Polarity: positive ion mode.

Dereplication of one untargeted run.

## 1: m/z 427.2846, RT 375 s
57.070 63 C4H9+
81.070 66 C6H9+
83.085 79 C6H11+
88.040 58
89.060 86
93.070 89 C7H9+
95.085 304 C7H11+
109.101 199 C8H13+
119.085 81 C9H11+
121.100 78 C9H13+
125.023 105 C6H5O3+
133.101 70 C10H13+
135.080 117 C9H11O+
135.117 79 C10H15+
137.060 92 C8H9O2+
149.096 999 C10H13O+
161.132 94 C12H17+
163.148 54 C12H19+
165.091 69 C10H13O2+
173.133 69 C13H17+
182.871 50
189.164 50 C14H21+
232.930 49
245.117 57 C15H17O3+
247.132 64 C15H19O3+
273.149 57 C17H21O3+
327.196 66 C21H27O3+
409.272 572 C27H37O3+
ID: Best ion formula, uncertain: C27H39O4+.

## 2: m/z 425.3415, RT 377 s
81.070 154 C6H9+
90.977 87
93.070 76 C7H9+
95.085 221 C7H11+
107.086 205 C8H11+
109.101 326 C8H13+
119.086 169 C9H11+
121.101 279 C9H13+
123.117 55 C9H15+
133.101 174 C10H13+
135.117 68 C10H15+
145.102 61 C11H13+
147.117 71 C11H15+
149.096 999 C10H13O+
149.133 190 C11H17+
151.075 82 C9H11O2+
159.117 59 C12H15+
161.133 87 C12H17+
165.091 146 C10H13O2+
173.133 81 C13H17+
177.163 149 C13H21+
189.164 143 C14H21+
201.164 53 C15H21+
203.180 62 C15H23+
220.935 187
249.185 162 C16H25O2+
288.920 57
425.336 176
ID: The ion is C29H45O2+.

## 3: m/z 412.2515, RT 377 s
67.055 92 C5H7+
69.070 72 C5H9+
81.070 209 C6H9+
84.081 693
91.054 63 C7H7+
93.070 194 C7H9+
95.086 242 C7H11+
99.044 75
105.070 90 C8H9+
107.086 106 C8H11+
109.101 97 C8H13+
119.086 206 C9H11+
121.101 217 C9H13+
126.022 999 C2H8NO3S+
131.085 58 C10H11+
133.101 58 C10H13+
135.116 106 C10H15+
145.060 422
147.116 74 C11H15+
149.096 68 C10H13O+
157.102 66 C12H13+
175.148 168 C13H19+
185.133 87 C14H17+
189.164 102 C14H21+
203.179 188 C15H23+
269.227 203 C20H29+
287.236 504 C20H31O+
412.253 332 precursor
ID: Level 3: C22H37NO4S | [M+H]+ | FA 20:4 amide of taurine or isomer. Class: N-acyl amide.

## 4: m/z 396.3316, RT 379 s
57.070 251 C4H9+
69.070 71 C5H9+
71.086 250 C5H11+
73.065 66 C4H9O+
81.070 161 C6H9+
82.073 34
83.086 88 C6H11+
85.101 282 C6H13+
89.060 999 C4H9O2+
93.070 64 C7H9+
95.086 148 C7H11+
107.086 92 C8H11+
109.101 116 C8H13+
121.101 63 C9H13+
122.027 82
123.117 39
124.023 36
133.086 464 C6H13O3+
135.117 75 C10H15+
149.132 35
177.112 91 C8H17O4+
229.215 55
239.149 145 C10H23O6+
379.307 240 C20H43O6+
ID: Likely formula C20H42O6 ([M+NH4]+, ion C20H46NO6+). Likely class: Organooxygen compounds.
Ranked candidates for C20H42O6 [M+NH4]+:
- 2-[2-[2-[2-(2-decoxyethoxy)ethoxy]ethoxy]ethoxy]ethanol, CCCCCCCCCCOCCOCCOCCOCCOCCO 0.52
- CCCCC(C)CCCCOCCOCCOCCOCCOCCO 0.06
- CCCCCCC(C)CCOCCOCCOCCOCCOCCO 0.05
- CC(C)CCCCCCCOCCOCCOCCOCCOCCO 0.04
- CCCCCC(C)CCCOCCOCCOCCOCCOCCO 0.04
- other 0.29

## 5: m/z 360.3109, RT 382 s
57.070 77 C4H9+
60.045 989 C2H6NO+
67.054 85 C5H7+
69.070 58 C5H9+
79.054 81 C6H7+
81.070 102 C6H9+
83.086 75 C6H11+
84.044 53 C4H6NO+
86.060 135 C4H8NO+
93.070 91 C7H9+
95.086 100 C7H11+
102.055 237 C4H8NO2+
107.086 68 C8H11+
109.101 56 C8H13+
121.101 69 C9H13+
135.117 81 C10H15+
252.269 97 C17H34N+
264.268 641 C18H34N+
265.250 175
265.276 43
282.279 999 C18H36NO+
283.283 98
300.290 162 C18H38NO2+
306.278 76 C20H36NO+
324.289 253 C20H38NO2+
342.300 849 C20H40NO3+
343.303 109
360.308 58 precursor
ID: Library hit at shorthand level: Cer 20:0;O3 | C20H41NO4 | [M+H]+. (ceramide)

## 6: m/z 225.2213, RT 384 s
55.055 118 C4H7+
57.070 314 C4H9+
67.055 101 C5H7+
69.070 129 C5H9+
81.070 196 C6H9+
83.086 108 C6H11+
84.960 140
85.101 999 C6H13+
95.085 336 C7H11+
97.101 143 C7H13+
99.081 36
109.101 251 C8H13+
111.117 73 C8H15+
113.096 840 C7H13O+
113.964 40
114.957 82
115.964 71
116.972 105
117.980 201
123.117 148 C9H15+
132.967 43
143.997 74
160.987 38
161.970 367
162.007 259
178.957 40
207.212 43 C15H27+
225.221 191 precursor
ID: The ion is C15H29O+.

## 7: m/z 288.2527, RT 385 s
57.071 167 C4H9+
67.055 92 C5H7+
69.070 214 C5H9+
81.070 251 C6H9+
83.086 215 C6H11+
85.101 480 C6H13+
90.977 694
95.086 337 C7H11+
97.101 293 C7H13+
107.086 138 C8H11+
109.101 122 C8H13+
111.117 168 C8H15+
113.096 676 C7H13O+
121.101 124 C9H13+
123.117 103 C9H15+
133.101 131 C10H13+
135.117 108 C10H15+
137.132 88 C10H17+
147.117 136 C11H15+
151.148 47 C11H19+
161.133 95
165.127 94
217.195 268 C16H25+
220.934 149
225.222 124 C15H29O+
235.205 199 C16H27O+
253.216 128 C16H29O2+
271.227 999 C16H31O3+
ID: Likely formula C16H30O3 ([M+NH4]+, ion C16H34NO3+). Likely class: Fatty Acyls.

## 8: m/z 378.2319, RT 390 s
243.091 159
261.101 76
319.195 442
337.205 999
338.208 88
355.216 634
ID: Not annotated.

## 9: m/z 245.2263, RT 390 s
50.911 53
57.070 122 C4H9+
67.055 98 C5H7+
69.070 105 C5H9+
79.055 73 C6H7+
81.070 148 C6H9+
91.055 90 C7H7+
93.070 141 C7H9+
95.086 280 C7H11+
105.070 153 C8H9+
107.085 136 C8H11+
109.101 152 C8H13+
119.085 138 C9H11+
121.101 273 C9H13+
133.101 299 C10H13+
135.117 86 C10H15+
147.117 287 C11H15+
149.133 125 C11H17+
161.133 427 C12H17+
163.148 92 C12H19+
175.148 152 C13H19+
176.972 130
189.164 101 C14H21+
245.226 999 precursor
ID: The ion is C18H29+.

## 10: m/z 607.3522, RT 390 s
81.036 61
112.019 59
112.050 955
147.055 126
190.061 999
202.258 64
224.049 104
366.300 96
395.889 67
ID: Not annotated.

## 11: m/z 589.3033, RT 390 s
72.912 42
124.076 56 C7H10NO+
140.068 78
180.102 753 C10H14NO2+
235.753 51
299.138 999 C17H19N2O3+
301.155 102 C17H21N2O3+
303.169 245 C17H23N2O3+
ID: The ion is C33H41N4O6+. Likely class: Tetrapyrroles and derivatives.

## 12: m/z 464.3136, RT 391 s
67.055 63
70.065 35 C4H8N+
75.027 178
81.070 173 C6H9+
84.081 107 C5H10N+
93.070 44 C7H9+
95.086 140 C7H11+
98.984 61 H4O4P+
105.070 40
107.085 38 C8H11+
109.101 105 C8H13+
121.101 46 C9H13+
126.022 53
130.050 121
149.096 50
159.117 52
162.113 153
173.021 39 C3H10O6P+
173.133 45
182.083 37
201.164 38
292.300 999 C20H38N+
293.303 112
310.309 617 C20H40NO+
311.318 36
390.279 95 C20H41NO4P+
446.304 187
464.311 138 precursor
ID: C23H46NO6P, [M+H]+: LPE O-18:2 or an isomer (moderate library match). Double-bond position and branching are not determined. Belongs to ether lysophosphatidylethanolamine.

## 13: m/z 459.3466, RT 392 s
81.070 182 C6H9+
95.086 466 C7H11+
105.070 149 C8H9+
107.086 301 C8H11+
109.101 316 C8H13+
119.086 209 C9H11+
121.101 416 C9H13+
123.117 205 C9H15+
133.102 145 C10H13+
135.117 178 C10H15+
140.068 174
145.102 179 C11H13+
147.117 240 C11H15+
149.096 471 C10H13O+
149.132 256 C11H17+
159.117 159 C12H15+
161.133 224 C12H17+
173.133 288 C13H17+
175.149 240 C13H19+
177.164 999 C13H21+
187.148 344 C14H19+
189.164 193 C14H21+
201.164 304 C15H21+
203.180 287 C15H23+
233.155 256 C15H21O2+
247.169 344 C16H23O2+
423.327 85 C29H43O2+
441.338 182 C29H45O3+
ID: Likely formula C29H46O4 ([M+H]+, ion C29H47O4+). Likely class: Prenol lipids.

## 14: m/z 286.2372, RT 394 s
55.055 39 C4H7+
57.070 129 C4H9+
67.055 64 C5H7+
69.070 59 C5H9+
71.086 241 C5H11+
72.081 89
76.040 999 C2H6NO2+
81.070 117 C6H9+
83.086 59 C6H11+
85.101 76 C6H13+
90.092 406
95.086 365 C7H11+
97.101 54 C7H13+
107.085 55
109.102 110 C8H13+
121.101 87
123.117 62 C9H15+
159.117 51
251.201 65
268.300 91
ID: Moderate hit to Gly-C14:0, C(=O)(O)CNC(=O)CCCCCCCCCCCCC; C16H31NO3 as [M+H]+. The formula is firmer than the structure. Chain isomers are possible. Belongs to Organic acids and derivatives > Carboxylic acids and derivatives.

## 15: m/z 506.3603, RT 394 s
60.081 95 C3H10N+
70.066 59 C4H8N+
86.096 447 C5H12N+
104.107 999 C5H14NO+
125.000 271 C2H6O4P+
181.026 149 C5H10O5P+
184.074 356 C5H15NO4P+
213.124 84
240.100 112 C8H19NO5P+
506.361 555 precursor
ID: [M+H]+ of LPC O-18:2, C26H52NO6P.

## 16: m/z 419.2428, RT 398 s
69.070 70 C5H9+
81.070 79 C6H9+
83.086 41 C6H11+
86.992 41
90.977 68
93.070 70 C7H9+
95.086 252 C7H11+
107.086 86 C8H11+
109.102 171 C8H13+
121.101 47 C9H13+
123.117 83 C9H15+
131.086 45 C10H11+
133.102 49 C10H13+
134.028 66
135.117 59 C10H15+
147.116 43
151.077 47
174.100 44
176.958 42
195.101 56 C11H15O3+
197.081 999 C10H13O4+
237.115 56
337.207 212
355.217 202
383.331 56
ID: The ion is C24H35O6+. Likely class: Prenol lipids.

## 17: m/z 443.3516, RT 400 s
67.054 37
81.070 90 C6H9+
85.028 41 C4H5O2+
95.086 94 C7H11+
109.102 37
121.101 44 C9H13+
123.117 32
149.096 999 C10H13O+
150.100 31
165.091 196 C10H13O2+
425.341 46 C29H45O2+
ID: The ion is C29H47O3+. Likely class: Prenol lipids.

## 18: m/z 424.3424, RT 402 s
60.081 43 C3H10N+
81.070 102 C6H9+
83.086 35
85.029 999 C4H5O2+
90.977 257
95.086 90 C7H11+
109.101 109 C8H13+
121.101 32
133.101 31
135.116 42 C10H15+
149.096 40
161.133 34
175.148 48 C13H19+
220.934 190
288.923 44
337.205 53
355.217 45
365.270 57 C22H37O4+
371.295 141 C25H39O2+
424.342 338 precursor
ID: [M+H]+ of CAR 18:2, C25H45NO4 (rule-based lipid annotation). The chain is known only by its carbons and double bonds.

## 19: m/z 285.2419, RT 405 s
55.055 98 C4H7+
57.070 999 C4H9+
67.055 171 C5H7+
69.070 364 C5H9+
71.086 47 C5H11+
79.054 54 C6H7+
81.070 313 C6H9+
83.086 297 C6H11+
93.070 51 C7H9+
95.086 386 C7H11+
97.101 309 C7H13+
105.070 99 C8H9+
107.085 148 C8H11+
109.101 486 C8H13+
111.117 183 C8H15+
119.085 60 C9H11+
121.101 107 C9H13+
123.118 175 C9H15+
127.112 605 C8H15O+
133.101 126 C10H13+
135.117 55 C10H15+
137.133 46 C10H17+
147.117 105 C11H15+
175.148 58
231.212 166 C17H27+
239.237 59
249.222 118 C17H29O+
285.243 161 precursor
ID: Level 3: related to FA 18:2;O, with -C (-12.0000 Da). That gives C17H32O3 ([M+H]+). The link is tentative.

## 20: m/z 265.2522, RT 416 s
55.055 244 C4H7+
57.070 217 C4H9+
67.055 290 C5H7+
69.070 608 C5H9+
71.086 144 C5H11+
79.054 91 C6H7+
81.070 510 C6H9+
83.086 570 C6H11+
85.101 91 C6H13+
93.070 207 C7H9+
95.086 659 C7H11+
97.065 100 C6H9O+
97.101 503 C7H13+
107.086 197 C8H11+
109.101 401 C8H13+
111.081 74 C7H11O+
111.117 225 C8H15+
121.101 420 C9H13+
123.117 183 C9H15+
135.117 425 C10H15+
137.133 93 C10H17+
149.133 303 C11H17+
151.148 85 C11H19+
163.148 190 C12H19+
165.164 76 C12H21+
177.164 104 C13H21+
247.242 624 C18H31+
265.252 999 precursor
ID: The ion is C18H33O+. Likely class: Fatty Acyls.
